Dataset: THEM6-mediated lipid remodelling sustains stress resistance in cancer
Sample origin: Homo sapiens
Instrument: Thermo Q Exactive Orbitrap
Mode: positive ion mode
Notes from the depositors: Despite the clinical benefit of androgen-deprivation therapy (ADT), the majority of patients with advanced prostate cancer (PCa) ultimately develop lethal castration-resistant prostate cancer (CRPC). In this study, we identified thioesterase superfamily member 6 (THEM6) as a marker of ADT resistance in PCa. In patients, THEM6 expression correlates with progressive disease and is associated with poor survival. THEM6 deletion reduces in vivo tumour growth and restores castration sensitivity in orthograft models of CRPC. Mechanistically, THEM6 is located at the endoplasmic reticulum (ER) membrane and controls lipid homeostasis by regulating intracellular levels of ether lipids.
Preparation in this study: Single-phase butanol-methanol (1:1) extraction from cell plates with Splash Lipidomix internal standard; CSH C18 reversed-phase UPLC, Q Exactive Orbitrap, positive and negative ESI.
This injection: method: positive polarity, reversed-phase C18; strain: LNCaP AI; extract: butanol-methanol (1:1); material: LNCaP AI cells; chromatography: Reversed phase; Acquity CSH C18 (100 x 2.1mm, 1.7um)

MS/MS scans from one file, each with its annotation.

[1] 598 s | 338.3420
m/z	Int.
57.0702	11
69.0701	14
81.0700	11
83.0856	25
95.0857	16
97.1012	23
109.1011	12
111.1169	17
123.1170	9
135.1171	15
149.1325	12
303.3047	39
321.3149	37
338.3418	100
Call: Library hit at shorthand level: FA 22:1 amide | C22H43NO | [M+H]+. Class: fatty acid amide.
Assigned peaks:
  57.0702: C4H9+
  69.0701: C5H9+
  81.0700: C6H9+
  83.0856: C6H11+
  95.0857: C7H11+
  97.1012: C7H13+
  109.1011: C8H13+
  111.1169: C8H15+
  123.1170: C9H15+
  135.1171: C10H15+
  149.1325: C11H17+
  303.3047: C22H39+ (loss of H2O + NH3)
  321.3149: C22H41O+ (loss of NH3)
  338.3418: C22H44NO+ (precursor)

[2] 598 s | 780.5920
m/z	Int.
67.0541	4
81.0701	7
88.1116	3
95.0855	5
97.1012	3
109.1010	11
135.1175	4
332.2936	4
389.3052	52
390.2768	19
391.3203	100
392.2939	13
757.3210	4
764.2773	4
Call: C45H83NO7P+; most likely C45H82NO7P as [M+H]+. No structure assigned.
Assigned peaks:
  67.0541: C5H7+
  81.0701: C6H9+
  95.0855: C7H11+
  109.1010: C8H13+
  389.3052: C25H41O3+
  390.2768: C20H41NO4P+
  391.3203: C25H43O3+

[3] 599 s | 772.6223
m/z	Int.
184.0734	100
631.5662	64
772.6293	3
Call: [M+H]+ of PC O-36:2, C44H86NO7P (rule-based lipid annotation).
Assigned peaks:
  184.0734: C5H15NO4P+
  631.5662: C41H75O4+
  772.6293: C44H87NO7P+ (precursor)

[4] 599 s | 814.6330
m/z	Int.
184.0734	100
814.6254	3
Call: C46H89NO8P+; most likely C46H88NO8P as [M+H]+. No structure assigned.
Assigned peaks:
  184.0734: C5H15NO4P+
  814.6254: C46H89NO8P+ (precursor)

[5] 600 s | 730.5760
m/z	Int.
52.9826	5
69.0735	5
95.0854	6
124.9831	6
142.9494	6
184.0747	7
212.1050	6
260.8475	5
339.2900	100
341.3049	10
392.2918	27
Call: The ion is C41H81NO7P+. Class: Glycerophospholipids.
Assigned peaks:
  95.0854: C7H11+
  212.1050: C7H19NO4P+
  339.2900: C21H39O3+
  341.3049: C21H41O3+
  392.2918: C20H43NO4P+

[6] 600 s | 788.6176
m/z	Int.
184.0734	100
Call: C44H87NO8P+; most likely C44H86NO8P as [M+H]+. No structure assigned. Class: Glycerophospholipids.
Assigned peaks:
  184.0734: C5H15NO4P+

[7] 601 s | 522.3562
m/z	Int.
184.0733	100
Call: The ion is C26H53NO7P+.
Assigned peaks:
  184.0733: C5H15NO4P+

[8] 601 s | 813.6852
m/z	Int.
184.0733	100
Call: Fragments are those of a sphingomyelin. Mass fits SM 42:2;O2, C47H93N2O6P, as [M+H]+.
Assigned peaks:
  184.0733: C5H15NO4P+

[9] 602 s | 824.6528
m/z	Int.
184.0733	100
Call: Lipid: PC O-40:4 (C48H90NO7P, [M+H]+).
Assigned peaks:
  184.0733: C5H15NO4P+

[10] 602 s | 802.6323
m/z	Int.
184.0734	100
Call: [M+H]+ of PC 37:1, C45H88NO8P.
Assigned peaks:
  184.0734: C5H15NO4P+

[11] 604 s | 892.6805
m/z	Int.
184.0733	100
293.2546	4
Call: phosphatidylcholine; PC 44:5; C52H94NO8P; [M+H]+.
Assigned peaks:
  184.0733: C5H15NO4P+

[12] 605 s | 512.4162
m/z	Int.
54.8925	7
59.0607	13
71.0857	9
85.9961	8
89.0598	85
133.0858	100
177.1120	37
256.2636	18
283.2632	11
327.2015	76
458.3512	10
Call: C26H58NO8+; most likely C26H54O8 as [M+NH4]+. No structure assigned. Class: Organooxygen compounds.
Structure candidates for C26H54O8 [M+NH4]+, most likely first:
  0.30 Dodecylheptaglycol, CCCCCCCCCCCCOCCOCCOCCOCCOCCOCCOCCO
  0.05 CCCCCCCCCCC(C)OCCOCCOCCOCCOCCOCCOCCO (in silico)
  0.65 something else
Assigned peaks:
  71.0857: C5H11+
  89.0598: C4H9O2+
  133.0858: C6H13O3+
  177.1120: C8H17O4+
  256.2636: C16H34NO+
  327.2015: C14H31O8+

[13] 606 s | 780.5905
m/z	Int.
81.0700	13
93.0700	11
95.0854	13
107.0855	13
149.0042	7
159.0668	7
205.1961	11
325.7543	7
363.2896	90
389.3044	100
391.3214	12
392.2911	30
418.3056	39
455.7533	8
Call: The ion is C45H83NO7P+.
Assigned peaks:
  81.0700: C6H9+
  93.0700: C7H9+
  95.0854: C7H11+
  107.0855: C8H11+
  205.1961: C15H25+
  363.2896: C23H39O3+
  389.3044: C25H41O3+
  391.3214: C25H43O3+
  392.2911: C20H43NO4P+

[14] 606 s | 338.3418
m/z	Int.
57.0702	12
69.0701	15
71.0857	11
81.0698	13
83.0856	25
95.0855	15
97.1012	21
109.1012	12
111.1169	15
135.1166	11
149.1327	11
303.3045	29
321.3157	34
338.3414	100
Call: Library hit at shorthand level: FA 22:1 amide | C22H43NO | [M+H]+. The chain is known only by its carbons and double bonds.
Assigned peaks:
  57.0702: C4H9+
  69.0701: C5H9+
  71.0857: C5H11+
  81.0698: C6H9+
  83.0856: C6H11+
  95.0855: C7H11+
  97.1012: C7H13+
  109.1012: C8H13+
  111.1169: C8H15+
  135.1166: C10H15+
  149.1327: C11H17+
  303.3045: C22H39+ (loss of H2O + NH3)
  321.3157: C22H41O+ (loss of NH3)
  338.3414: C22H44NO+ (precursor)

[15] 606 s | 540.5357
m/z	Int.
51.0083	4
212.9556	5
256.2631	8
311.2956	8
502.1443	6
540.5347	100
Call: The ion is C34H70NO3+.
Assigned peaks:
  51.0083: H3O3+
  256.2631: C16H34NO+
  311.2956: C20H39O2+
  540.5347: C34H70NO3+ (precursor)

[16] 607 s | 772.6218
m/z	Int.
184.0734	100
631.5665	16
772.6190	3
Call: [M+H]+ of PC O-36:2, C44H86NO7P.
Assigned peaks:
  184.0734: C5H15NO4P+
  631.5665: C41H75O4+
  772.6190: C44H87NO7P+ (precursor)

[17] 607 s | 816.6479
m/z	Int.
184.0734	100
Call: C46H91NO8P+; most likely C46H90NO8P as [M+H]+. No structure assigned. Class: Glycerophospholipids.
Assigned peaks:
  184.0734: C5H15NO4P+

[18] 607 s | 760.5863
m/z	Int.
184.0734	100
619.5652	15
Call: The ion is C42H83NO8P+.
Assigned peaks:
  184.0734: C5H15NO4P+
  619.5652: C40H75O4+

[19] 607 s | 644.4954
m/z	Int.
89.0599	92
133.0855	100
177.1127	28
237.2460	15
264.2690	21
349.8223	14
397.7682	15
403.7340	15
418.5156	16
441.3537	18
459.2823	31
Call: The ion is C32H70NO11+.
Assigned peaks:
  89.0599: C4H9O2+
  133.0855: C6H13O3+
  177.1127: C8H17O4+
  264.2690: C18H34N+
  459.2823: C20H43O11+

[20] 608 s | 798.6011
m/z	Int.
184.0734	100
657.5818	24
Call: The ion is C45H85NO8P+.
Assigned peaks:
  184.0734: C5H15NO4P+
  657.5818: C43H77O4+

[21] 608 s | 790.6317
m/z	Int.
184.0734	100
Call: The ion is C44H89NO8P+. Class: Glycerophospholipids.
Assigned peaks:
  184.0734: C5H15NO4P+

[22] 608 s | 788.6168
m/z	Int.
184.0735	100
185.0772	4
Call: [M+H]+ of PC 36:1, C44H86NO8P (rule-based lipid annotation).
Assigned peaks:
  184.0735: C5H15NO4P+

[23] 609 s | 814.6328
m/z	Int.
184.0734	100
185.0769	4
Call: [M+H]+ of PC 38:2, C46H88NO8P (rule-based lipid annotation).
Assigned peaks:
  184.0734: C5H15NO4P+

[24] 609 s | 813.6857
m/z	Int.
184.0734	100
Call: Level 3: SM 42:2;O2 | C47H93N2O6P | [M+H]+. Only the total of carbons and double bonds is known.
Assigned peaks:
  184.0734: C5H15NO4P+

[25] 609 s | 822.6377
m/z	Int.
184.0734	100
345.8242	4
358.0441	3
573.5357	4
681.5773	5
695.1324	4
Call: [M+H]+ of PC O-40:5, C48H88NO7P (rule-based lipid annotation).
Assigned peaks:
  184.0734: C5H15NO4P+
  681.5773: C38H82O7P+

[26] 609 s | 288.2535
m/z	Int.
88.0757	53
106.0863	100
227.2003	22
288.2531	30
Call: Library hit: Lauryl diethanolamide; C16H33NO3; [M+H]+; CCCCCCCCCCCC(=O)N(CCO)CCO. Chain isomers are possible.
Assigned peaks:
  88.0757: C4H10NO+
  106.0863: C4H12NO2+
  227.2003: C14H27O2+ (loss of C2H7NO)
  288.2531: C16H34NO3+ (precursor)

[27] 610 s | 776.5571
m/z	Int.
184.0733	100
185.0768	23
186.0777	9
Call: The ion is C45H79NO7P+. Class: Glycerophospholipids.
Assigned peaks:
  184.0733: C5H15NO4P+

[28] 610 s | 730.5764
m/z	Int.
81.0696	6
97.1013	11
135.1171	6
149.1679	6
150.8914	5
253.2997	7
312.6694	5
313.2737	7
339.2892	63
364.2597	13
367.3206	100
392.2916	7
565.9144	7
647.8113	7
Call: The ion is C41H81NO7P+. Class: Glycerophospholipids.
Assigned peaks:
  81.0696: C6H9+
  97.1013: C7H13+
  135.1171: C10H15+
  313.2737: C19H37O3+
  339.2892: C21H39O3+
  364.2597: C18H39NO4P+
  367.3206: C23H43O3+
  392.2916: C20H43NO4P+

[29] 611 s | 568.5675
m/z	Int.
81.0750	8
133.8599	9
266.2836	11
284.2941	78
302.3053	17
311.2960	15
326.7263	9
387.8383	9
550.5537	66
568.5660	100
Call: [M+H]+ of Cer 36:0;O2, C36H73NO3.
Assigned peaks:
  266.2836: C18H36N+
  284.2941: C18H38NO+
  302.3053: C18H40NO2+
  311.2960: C20H39O2+
  550.5537: C36H72NO2+ (loss of H2O)
  568.5660: C36H74NO3+ (precursor)

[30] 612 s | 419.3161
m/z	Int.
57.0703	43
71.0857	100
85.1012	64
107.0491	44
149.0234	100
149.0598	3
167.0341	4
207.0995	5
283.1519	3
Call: The ion is C26H43O4+.
Assigned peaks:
  57.0703: C4H9+
  71.0857: C5H11+
  85.1012: C6H13+
  107.0491: C7H7O+
  149.0234: C8H5O3+

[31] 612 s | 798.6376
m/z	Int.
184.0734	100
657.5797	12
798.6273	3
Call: C46H89NO7P+; most likely C46H88NO7P as [M+H]+. No structure assigned. Class: Glycerophospholipids.
Assigned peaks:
  184.0734: C5H15NO4P+
  657.5797: C43H77O4+

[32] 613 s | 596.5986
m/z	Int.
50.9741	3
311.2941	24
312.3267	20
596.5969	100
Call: The ion is C38H78NO3+. Class: Fatty Acyls.
Assigned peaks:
  311.2941: C20H39O2+
  312.3267: C20H42NO+
  596.5969: C38H78NO3+ (precursor)

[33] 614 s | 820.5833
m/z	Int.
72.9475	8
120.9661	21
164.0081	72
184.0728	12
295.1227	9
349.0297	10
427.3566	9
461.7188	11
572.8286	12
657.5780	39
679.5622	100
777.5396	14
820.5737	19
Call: The ion is C45H84NNaO8P+. Class: Glycerophospholipids.
Assigned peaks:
  164.0081: C2H8NNaO4P+
  657.5780: C41H78NaO4+
  679.5622: C43H76NaO4+
  777.5396: C43H79NaO8P+ (loss of C2H5N)
  820.5737: C45H84NNaO8P+ (precursor)
